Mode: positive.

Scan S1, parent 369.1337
60.081 16
62.060 11
85.029 97 C4H5O2+
89.060 8
90.977 7
100.076 11
145.029 22 C9H5O2+
151.076 8 C9H11O2+
161.060 19 C10H9O2+
175.076 13 C11H11O2+ (C10H10O4 lost)
177.055 100 C10H9O3+ (C11H12O3 lost)
178.058 8
197.081 13 C10H13O4+ (C11H8O2 lost)
245.082 9 C14H13O4+ (C7H8O2 lost)
253.086 16 C16H13O3+ (C5H8O3 lost)
285.113 34 C17H17O4+ (C4H4O2 lost)
310.274 7
369.133 11 C21H21O6+ precursor
Result: curcumin, COc1cc(C=CC(=O)CC(=O)C=Cc2ccc(O)c(OC)c2)ccc1O or a close isomer (C21H20O6, [M+H]+). Estimated probability 0.98. RT = 4.7 min.
Ranked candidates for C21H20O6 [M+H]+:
  curcumin, COc1cc(C=CC(=O)CC(=O)C=Cc2ccc(O)c(OC)c2)ccc1O, p=0.48
  COc1ccc(C=CC(=O)CC(=O)C=Cc2cccc(O)c2OC)cc1O, p=0.22
  COc1ccc(C=CC(=O)CC(=O)C=Cc2ccc(O)c(OC)c2)cc1O, p=0.08
  COc1ccc(C=CC(=O)CC(=O)C=Cc2c(O)cccc2OC)cc1O, p=0.04
  COc1ccc(C=CC(=O)C=C(O)C=Cc2ccc(OC)c(O)c2)cc1O, p=0.03
  not listed, p=0.15

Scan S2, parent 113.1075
55.055 7 C4H7+ (C2H6N2 lost)
58.066 17 C3H8N+ (C3H5N lost)
68.050 10 C4H6N+ (C2H7N lost)
69.070 7 C5H9+ (CH4N2 lost)
70.065 84 C4H8N+ (C2H5N lost)
71.029 66
71.069 6
72.081 55 C4H10N+ (C2H3N lost)
72.937 10
79.054 11
80.035 17
85.076 11 C4H9N2+ (C2H4 lost)
86.060 8
95.060 7
96.044 8
96.081 100 C6H10N+ (NH3 lost)
97.084 9
113.108 41 C6H13N2+ precursor
Result: Ion formula C6H13N2+; adduct and structure open. Estimated probability 1.00. RT = 4.7 min

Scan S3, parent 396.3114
55.055 4
55.963 2
60.081 10 C3H10N+
69.070 3
81.070 5 C6H9+
83.086 4 C6H11+
85.029 100 C4H5O2+
86.032 5
95.086 4
108.058 2
109.101 7 C8H13+
111.117 3
119.086 4 C9H11+
125.983 2
131.173 2
144.102 3
396.311 48 C23H42NO4+ precursor
Result: Ion formula C23H42NO4+; adduct and structure open. Estimated probability 1.00. RT = 4.8 min

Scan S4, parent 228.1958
55.055 22 C4H7+ (C9H19NO2 lost)
67.055 22 C5H7+ (C8H19NO2 lost)
69.070 23 C5H9+ (C8H17NO2 lost)
81.070 35 C6H9+ (C7H17NO2 lost)
83.086 42 C6H11+ (C7H15NO2 lost)
95.086 100 C7H11+ (C6H15NO2 lost)
97.101 19 C7H13+ (C6H13NO2 lost)
100.112 73 C6H14N+ (C7H12O2 lost)
107.086 19 C8H11+ (C5H15NO2 lost)
109.101 63 C8H13+ (C5H13NO2 lost)
121.102 25 C9H13+ (C4H13NO2 lost)
133.102 22 C10H13+ (C3H13NO2 lost)
135.118 17 C10H15+ (C3H11NO2 lost)
149.133 17 C11H17+ (C2H9NO2 lost)
151.148 20 C11H19+ (C2H7NO2 lost)
175.148 59 C13H19+ (2 H2O + NH3 lost)
193.159 28 C13H21O+ (H2O + NH3 lost)
209.165 22
Result: Ion formula C13H26NO2+; adduct and structure open. Estimated probability 1.00. RT = 4.8 min

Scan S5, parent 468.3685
81.070 5 C6H9+
95.086 4 C7H11+
133.102 5 C10H13+
145.102 10 C11H13+
147.117 5 C11H15+
159.117 8 C12H15+
161.133 4 C12H17+
173.133 4 C13H17+
199.149 6 C15H19+
213.164 9 C16H21+
227.179 7 C17H23+
241.195 6 C18H25+
255.211 5 C19H27+
287.201 5
397.310 100 C27H41O2+ (H9NO3 lost)
398.314 31
415.321 34 C27H43O3+ (2 H2O + NH3 lost)
416.324 11
Result: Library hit: trihydroxycholestanoic acid; C27H46O5; [M+NH4]+; CC(CCCC(C)C1CCC2C3C(O)CC4CC(O)CCC4(C)C3CC(O)C12C)C(=O)O. RT = 4.9 min

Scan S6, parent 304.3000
58.066 19 C3H8N+
59.069 1
85.065 1
91.054 54 C7H7+
91.888 2
91.891 2
92.058 3
95.086 2
99.044 1
101.060 1
113.060 1
121.102 1
212.238 28 C14H30N+ (C7H8 lost)
213.241 5
243.192 1
274.298 1
298.289 1
304.300 100 C21H38N+ precursor
Result: Benzododecinium, CCCCCCCCCCCC[N+](C)(C)Cc1ccccc1 or a close isomer (C21H38N, [M]+). Estimated probability 0.95. RT = 5.0 min.
Ranked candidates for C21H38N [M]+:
  Benzododecinium, CCCCCCCCCCCC[N+](C)(C)Cc1ccccc1, p=0.95
  not listed, p=0.05

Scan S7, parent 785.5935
81.070 8 C6H9+
91.889 5
133.101 5 C10H13+
135.117 6 C10H15+
147.117 5 C11H15+
161.133 5 C12H17+
175.149 5 C13H19+
203.180 5 C15H23+
215.180 9 C16H23+
221.154 5 C14H21O2+
321.257 5
339.269 15 C24H35O+
339.714 4
340.273 5
357.279 100 C24H37O2+
357.300 6 C21H41O4+
358.283 21
359.285 4
Result: Ion formula C48H81O8+; adduct and structure open. Likely class: Steroids and steroid derivatives. Estimated probability 0.99. RT = 5.0 min.
Ranked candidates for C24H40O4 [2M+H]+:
  Deoxycholic acid, CC(CCC(=O)O)C1CCC2C3CCC4CC(O)CCC4(C)C3CC(O)C12C, p=0.30
  not listed, p=0.70

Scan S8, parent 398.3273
52.953 3
57.070 5 C4H9+
60.081 11 C3H10N+
67.055 4 C5H7+
71.086 8 C5H11+
81.070 4
85.029 100 C4H5O2+
85.101 6 C6H13+
91.890 7
97.001 3
101.060 5 C5H9O2+
111.880 3
129.055 6 C6H9O3+
145.101 4
147.066 7 C6H11O4+
339.253 4 C20H35O4+ (C3H9N lost)
362.267 13
398.327 41 C23H44NO4+ precursor
Result: CAR 16:1, C23H43NO4, [M+H]+; acylcarnitine by its class-specific fragments. RT = 5.1 min

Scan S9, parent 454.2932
62.060 10 C2H8NO+
71.086 9 C5H11+
81.070 7 C6H9+
95.085 7 C7H11+
119.085 7 C9H11+
184.197 7
282.280 100 C18H36NO+ (C3H9O6P lost)
283.283 26
300.906 7
313.274 52 C19H37O3+ (C2H8NO4P lost)
314.278 10
355.826 7
361.838 7
365.319 7
383.332 26
384.336 10
387.271 7
401.342 10
Result: LPE 16:0, C21H44NO7P, [M+H]+; lysophosphatidylethanolamine by its class-specific fragments. RT = 5.2 min

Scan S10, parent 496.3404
57.070 2
60.081 4 C3H10N+
85.101 1
86.097 17 C5H12N+
87.100 1
88.039 2
90.977 1
104.107 90 C5H14NO+
105.111 5
106.050 1
125.000 6 C2H6O4P+
155.011 2
184.074 100 C5H15NO4P+
185.077 6
258.111 1
313.274 6 C19H37O3+ (C5H14NO4P lost)
478.330 4
496.341 8 C24H51NO7P+ precursor
Result: lysophosphatidylcholine; LPC 16:0; C24H50NO7P; [M+H]+. RT = 5.3 min

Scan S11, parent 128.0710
53.004 5
53.083 6
55.055 17 C4H7+ (C2H3NO2 lost)
58.066 7 C3H8N+ (C3H2O2 lost)
71.075 7
81.070 10
82.065 89 C5H8N+ (CH2O2 lost)
83.086 17
84.045 16 C4H6NO+ (C2H4O lost)
84.081 16 C5H10N+ (CO2 lost)
86.097 8
86.956 8
88.076 8
100.025 18
100.076 21 C5H10NO+ (CO lost)
101.108 6
109.076 7
128.071 100 C6H10NO2+ precursor
Result: Ion formula C6H10NO2+; adduct and structure open. Estimated probability 1.00. RT = 5.3 min

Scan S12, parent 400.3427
57.071 2
60.081 14 C3H10N+
71.086 4
80.948 2
85.029 100 C4H5O2+
86.032 5
91.890 4
95.086 3
95.107 2
101.060 3
111.045 3
128.954 6
218.014 2
234.076 2
283.265 2
341.270 5 C20H37O4+ (C3H9N lost)
364.282 2
400.342 36 C23H46NO4+ precursor
Result: Fragments are those of a acylcarnitine. Mass fits CAR 16:0, C23H45NO4, as [M+H]+. Branching and the place of the chain on the backbone are not determined. RT = 5.3 min

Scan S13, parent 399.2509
55.055 33 C4H7+
57.070 79 C4H9+ (piece *CCCC)
58.074 4
59.050 7 C3H7O+
83.086 38 C6H11+
89.060 4 C4H9O2+
98.984 14 H4O4P+
101.096 32 C6H13O+ (piece *CCOCCCC)
111.044 4 C6H7O2+
125.000 5 C2H6O4P+
128.954 5
143.011 16 C2H8O5P+
199.073 100 C6H16O5P+
200.077 4
271.154 4
299.162 35 C12H28O6P+ (piece *OP(=O)(OCCOCCCC)OCCOCCCC)
300.165 5
399.251 9 C18H40O7P+ precursor
Result: C18H39O7P, seen as [M+H]+; assigned to Tri(butoxyethyl)phosphate, CCCCOCCOP(=O)(OCCOCCCC)OCCOCCCC. Estimated probability 0.95. RT = 5.6 min.
Ranked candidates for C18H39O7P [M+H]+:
  Tri(butoxyethyl)phosphate, CCCCOCCOP(=O)(OCCOCCCC)OCCOCCCC, p=0.95
  not listed, p=0.05

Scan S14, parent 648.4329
57.070 11 C4H9+
71.086 19 C5H11+
85.101 12 C6H13+
87.044 44 C4H7O2+
89.060 21 C4H9O2+
91.889 7
103.039 100 C4H7O3+
121.065 11 C8H9O+
131.071 11 C6H11O3+
133.086 10 C6H13O3+
135.081 6 C9H11O+
147.081 7 C10H11O+
175.097 7 C8H15O4+
247.205 6 C17H27O+
291.232 17 C19H31O2+
335.257 6
445.227 5
541.045 5
Result: Likely formula C33H58O11 ([M+NH4]+, ion C33H62NO11+). Estimated probability 0.97. RT = 5.8 min.
Ranked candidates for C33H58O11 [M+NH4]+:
  CCCCCCCCCc1ccc(OCCOCCOCCOCCOCCOCCOCCOCCOCC(=O)O)cc1 (in silico), p=0.11
  CCC(C)CCC(CC)c1ccc(OCCOCCOCCOCCOCCOCCOCCOCCOCC(=O)O)cc1, p=0.05
  not listed, p=0.84

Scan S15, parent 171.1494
72.045 20 C3H6NO+ (C6H13N lost)
72.081 9 C4H10N+ (C5H9NO lost)
83.086 7 C6H11+ (C3H8N2O lost)
86.097 6 C5H12N+ (C4H7NO lost)
88.953 9
89.071 25 C3H9N2O+ (C6H10 lost)
93.070 5 C7H9+ (C2H10N2O lost)
95.086 5 C7H11+ (C2H8N2O lost)
100.112 100 C6H14N+ (C3H5NO lost)
101.116 7
107.086 5 C8H11+ (CH8N2O lost)
109.102 8 C8H13+ (CH6N2O lost)
111.081 7 C7H11O+ (C2H8N2 lost)
116.071 5
126.111 5
128.144 10 C8H18N+ (HNCO lost)
142.147 18
171.149 37 C9H19N2O+ precursor
Result: Likely formula C9H18N2O ([M+H]+, ion C9H19N2O+). Estimated probability 0.91. RT = 5.9 min.
Ranked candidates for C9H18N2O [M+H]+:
  3-amino-N-cyclohexylpropanamide, NCCC(=O)NC1CCCCC1, p=0.04
  1-Cyclohexyl-3-ethylurea, CCNC(=O)NC1CCCCC1, p=0.04
  2-amino-N-cyclohexylpropanamide, CC(N)C(=O)NC1CCCCC1, p=0.03
  not listed, p=0.89

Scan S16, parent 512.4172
57.070 2
87.044 4
89.060 100 C4H9O2+
90.063 3
133.086 72 C6H13O3+
134.090 3
137.050 2
146.905 2
177.112 15 C8H17O4+
198.218 2
221.138 4
239.149 3
283.176 3
327.201 31 C14H31O8+ (C12H27N lost)
328.205 6
379.867 2
388.703 2
468.355 2
Result: Likely formula C26H54O8 ([M+NH4]+, ion C26H58NO8+). Estimated probability 0.95. RT = 5.9 min.
Ranked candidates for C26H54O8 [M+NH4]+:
  Dodecylheptaglycol, CCCCCCCCCCCCOCCOCCOCCOCCOCCOCCOCCO, p=0.30
  CCCCCCCCCCC(C)OCCOCCOCCOCCOCCOCCOCCO (in silico), p=0.05
  not listed, p=0.65

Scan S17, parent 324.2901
55.055 2
62.061 100 C2H8NO+
67.055 7 C5H7+
69.070 5 C5H9+
81.070 9 C6H9+
90.977 2
95.086 10 C7H11+
107.967 3
109.101 4 C8H13+
110.962 2
123.117 2
128.968 2
161.133 3
184.890 3
185.133 3
306.280 4
307.264 4 C20H35O2+ (NH3 lost)
324.290 14 C20H38NO2+ precursor
Result: [M+H]+ of NAE 18:2, C20H37NO2. Estimated probability 0.97. RT = 6.1 min

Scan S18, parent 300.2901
57.070 6 C4H9+
62.061 100 C2H8NO+
63.064 2
71.086 5 C5H11+
80.948 3
81.070 3 C6H9+
83.086 2 C6H11+
85.101 3 C6H13+
89.060 5
95.086 4 C7H11+
103.039 2
109.102 3 C8H13+ (C10H25NO2 lost)
133.086 3
135.117 2
282.279 4 C18H36NO+ (H2O lost)
283.176 2
283.263 13 C18H35O2+ (NH3 lost)
300.290 14 C18H38NO2+ precursor
Result: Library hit: Palmitoylethanolamide; C18H37NO2; [M+H]+; C(CCCCCCC)CCCCCCCC(=O)NCCO. In shorthand, NAE 16:0. The spectrum does not place double bonds or branches. RT = 6.1 min

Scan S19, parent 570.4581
55.992 2
73.022 3
87.044 3
89.060 100 C4H9O2+
90.063 3
90.977 4
110.033 3
112.031 3
116.008 3
116.934 2
133.086 59 C6H13O3+
134.090 5
177.113 16 C8H17O4+
180.208 2
228.147 3
237.944 3
371.227 17 C16H35O9+ (C13H29N lost)
443.973 3
Result: Likely formula C29H60O9 ([M+NH4]+, ion C29H64NO9+). Estimated probability 0.95. RT = 6.2 min.
Ranked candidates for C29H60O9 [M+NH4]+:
  CCCCCCCCCCCC(C)OCCOCCOCCOCCOCCOCCOCCOCCO, p=0.26
  CCCCCCCCCCCCCOCCOCCOCCOCCOCCOCCOCCOCCO, p=0.14
  CCCCCCCCCCC(CC)OCCOCCOCCOCCOCCOCCOCCOCCO (in silico), p=0.04
  CCCCCCC(CCCCCC)OCCOCCOCCOCCOCCOCCOCCOCCO (in silico), p=0.03
  not listed, p=0.53

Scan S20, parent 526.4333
87.044 2
89.060 100
90.063 4
90.977 2
91.890 4
120.064 1
133.086 75
134.090 5
177.112 14
221.039 1
221.139 3
239.150 2
283.175 3
327.202 30 C14H31O8+ (C13H29N lost)
328.205 6
355.982 2
400.729 1
524.396 2
Result: Likely formula C27H56O8 ([M+NH4]+, ion C27H60NO8+). Estimated probability 0.98. RT = 6.2 min.
Ranked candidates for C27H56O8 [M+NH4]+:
  CCCCCCCCCCCCCOCCOCCOCCOCCOCCOCCOCCO, p=0.19
  CCCCCCCCCCCC(C)OCCOCCOCCOCCOCCOCCOCCO (in silico), p=0.10
  not listed, p=0.71

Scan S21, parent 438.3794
57.070 1
71.086 2
80.948 1
85.101 2
87.044 2
89.060 100
90.063 4
90.977 3
91.888 1
98.919 1
107.071 3
133.086 75
134.090 5
151.097 7 C6H15O4+
177.112 10
195.124 5 C8H19O5+
239.149 71 C10H23O6+ (C13H29N lost)
240.152 8
Result: Likely formula C23H48O6 ([M+NH4]+, ion C23H52NO6+). Likely class: Organooxygen compounds. Estimated probability 0.90. RT = 6.2 min.
Ranked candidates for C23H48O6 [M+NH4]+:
  2-[2-[2-[2-(2-tridecoxyethoxy)ethoxy]ethoxy]ethoxy]ethanol, CCCCCCCCCCCCCOCCOCCOCCOCCOCCO, p=0.13
  CCCCCCCCCCCC(C)OCCOCCOCCOCCOCCO (in silico), p=0.08
  CCCCCCCC(CCCCC)OCCOCCOCCOCCOCCO, p=0.03
  not listed, p=0.76

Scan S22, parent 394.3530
57.070 5 C4H9+
71.086 4
85.065 3
85.101 2
87.044 2
89.060 100
90.063 4
90.977 2
107.070 7 C4H11O3+
113.096 1
123.941 2
133.086 50
151.097 8 C6H15O4+
177.112 8
184.889 2
195.123 95 C8H19O5+ (C13H29N lost)
196.127 9
394.348 3
Result: Likely formula C21H44O5 ([M+NH4]+, ion C21H48NO5+). Estimated probability 0.98. RT = 6.3 min.
Ranked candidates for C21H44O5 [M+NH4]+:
  2-[2-[2-(2-tridecoxyethoxy)ethoxy]ethoxy]ethanol, CCCCCCCCCCCCCOCCOCCOCCOCCO, p=0.13
  2-[2-[2-(2-tridecan-7-yloxyethoxy)ethoxy]ethoxy]ethanol, CCCCCCC(CCCCCC)OCCOCCOCCOCCO, p=0.06
  CCCCCCCCCCCC(C)OCCOCCOCCOCCO (in silico), p=0.04
  not listed, p=0.77

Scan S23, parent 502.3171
57.070 9
71.059 4
81.036 4
85.065 10 C5H9O+
91.054 6 C7H7+
111.081 9
119.113 4
127.076 5
133.102 100 C10H13+
134.105 9
149.096 28 C10H13O+
153.091 11 C9H13O2+
171.102 12 C9H15O3+
184.889 5
189.112 11 C9H17O4+
274.039 4
298.977 4
407.100 5
Result: C29H40O6, [M+NH4]+: O1C(c2ccc(CCC)cc2)OC2C(C(O)CO)OC(c3ccc(CCC)cc3)OC2C1CCC or an isomer (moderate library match). RT = 6.3 min

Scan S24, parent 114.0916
55.055 9 C4H7+ (C2H5NO lost)
56.050 11 C3H6N+ (C3H6O lost)
58.066 10 C3H8N+ (C3H4O lost)
59.037 7
70.065 38 C4H8N+ (C2H4O lost)
71.029 11
72.081 62 C4H10N+ (C2H2O lost)
73.076 30
74.097 7
79.054 6 C6H7+ (H2O + NH3 lost)
83.061 18
86.084 6
96.081 32 C6H10N+ (H2O lost)
97.065 7 C6H9O+ (NH3 lost)
97.076 7
97.084 4
98.097 10
114.092 100 C6H12NO+ precursor
Result: Ion formula C6H12NO+; adduct and structure open. Estimated probability 0.96. RT = 6.5 min

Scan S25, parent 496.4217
71.086 3
73.065 4
87.044 3
87.912 3
89.060 100
133.086 60
149.128 3
170.910 3
177.112 18
178.116 3
193.864 4
202.025 3
283.175 47 C12H27O7+
284.179 5
446.944 4
468.810 4
Result: Likely formula C26H54O7 ([M+NH4]+, ion C26H58NO7+). Estimated probability 0.90. RT = 6.6 min.
Ranked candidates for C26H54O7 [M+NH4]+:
  3,6,9,12,15,18-Hexaoxadotriacontan-1-ol, CCCCCCCCCCCCCCOCCOCCOCCOCCOCCOCCO, p=0.30
  CCCCCCCCCCCCC(C)OCCOCCOCCOCCOCCOCCO (in silico), p=0.07
  not listed, p=0.63

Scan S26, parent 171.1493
55.055 6 C4H7+ (C5H12N2O lost)
59.061 4 C2H7N2+ (C7H12O lost)
60.045 5 C2H6NO+ (C7H13N lost)
71.050 4
72.045 20 C3H6NO+ (C6H13N lost)
72.081 9 C4H10N+ (C5H9NO lost)
74.060 6 C3H8NO+ (C6H11N lost)
83.086 7 C6H11+ (C3H8N2O lost)
86.097 6 C5H12N+ (C4H7NO lost)
89.071 31 C3H9N2O+ (C6H10 lost)
95.086 7 C7H11+ (C2H8N2O lost)
100.112 100 C6H14N+ (C3H5NO lost)
101.116 7
116.071 7
125.097 5 C8H13O+ (CH6N2 lost)
128.144 17 C8H18N+ (HNCO lost)
161.855 4
171.150 35 C9H19N2O+ precursor
Result: Likely formula C9H18N2O ([M+H]+, ion C9H19N2O+). Estimated probability 0.92. RT = 6.8 min.
Ranked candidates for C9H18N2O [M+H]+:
  3-amino-N-cyclohexylpropanamide, NCCC(=O)NC1CCCCC1, p=0.04
  1-Cyclohexyl-3-ethylurea, CCNC(=O)NC1CCCCC1, p=0.04
  2-amino-N-cyclohexylpropanamide, CC(N)C(=O)NC1CCCCC1, p=0.03
  not listed, p=0.89

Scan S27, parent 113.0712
54.034 14 C3H4N+ (C2H5NO lost)
56.050 7 C3H6N+ (C2H3NO lost)
58.066 10 C3H8N+ (C2HNO lost)
68.050 5 C4H6N+ (CH3NO lost)
69.045 5 C3H5N2+ (C2H4O lost)
70.065 44 C4H8N+ (HNCO lost)
71.061 12 C3H7N2+ (C2H2O lost)
72.081 13
73.076 7
79.054 6
83.061 100 C4H7N2+ (CH2O lost)
85.076 8 C4H9N2+ (CO lost)
89.002 8
95.060 25 C5H7N2+ (H2O lost)
96.081 28
97.076 9
98.007 6
113.071 36 C5H9N2O+ precursor
Result: Likely formula C5H8N2O ([M+H]+, ion C5H9N2O+). Estimated probability 0.77. RT = 6.9 min

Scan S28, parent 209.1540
59.037 34
67.055 26 C5H7+ (C8H14O2 lost)
72.045 28
79.055 17 C6H7+ (C7H14O2 lost)
81.070 69 C6H9+ (C7H12O2 lost)
87.044 19 C4H7O2+ (C9H14 lost)
90.977 70
93.070 23 C7H9+ (C6H12O2 lost)
95.086 100 C7H11+ (C6H10O2 lost)
97.065 23 C6H9O+ (C7H12O lost)
107.086 22 C8H11+ (C5H10O2 lost)
114.092 28
131.086 21 C10H11+ (C3H10O2 lost)
139.124 19
149.097 20 C10H13O+ (C3H8O lost)
168.077 26
173.133 31 C13H17+ (2 H2O lost)
209.154 27 C13H21O2+ precursor
Result: Ion formula C13H21O2+; adduct and structure open. Estimated probability 1.00. RT = 6.9 min

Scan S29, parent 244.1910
55.055 28 C4H7+ (C9H19NO3 lost)
67.055 19 C5H7+ (C8H19NO3 lost)
69.070 33 C5H9+ (C8H17NO3 lost)
81.070 77 C6H9+ (C7H17NO3 lost)
83.086 71 C6H11+ (C7H15NO3 lost)
93.070 18 C7H9+ (C6H17NO3 lost)
95.086 39 C7H11+ (C6H15NO3 lost)
97.101 61 C7H13+ (C6H13NO3 lost)
107.086 35 C8H11+ (C5H15NO3 lost)
107.967 27
111.081 16 C7H11O+ (C6H15NO2 lost)
121.101 42 C9H13+ (C4H13NO3 lost)
162.907 15
163.148 100 C12H19+ (CH7NO3 lost)
164.152 15
180.175 32 C12H22N+ (CH2O2 + H2O lost)
181.159 75 C12H21O+ (CH5NO2 lost)
226.180 81 C13H24NO2+ (H2O lost)
Result: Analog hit: Brassylic acid | O=C(O)CCCCCCCCCCCC(=O)O | [M+H]+ | delta -0.9840 | +HN -O. Ion C13H26NO3+, neutral C13H25NO3. Suggests O replaced by NH (such as acid to amide). Treat the relationship as a lead only. RT = 6.9 min

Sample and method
Sample origin: Homo sapiens
Mass spectrometer: Q Exactive
Study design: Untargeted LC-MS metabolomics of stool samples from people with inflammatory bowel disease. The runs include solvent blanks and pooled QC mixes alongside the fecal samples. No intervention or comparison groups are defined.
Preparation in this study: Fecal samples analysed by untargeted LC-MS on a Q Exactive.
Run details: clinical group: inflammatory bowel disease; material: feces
Dataset: IBD Stool Samples Metabolomics
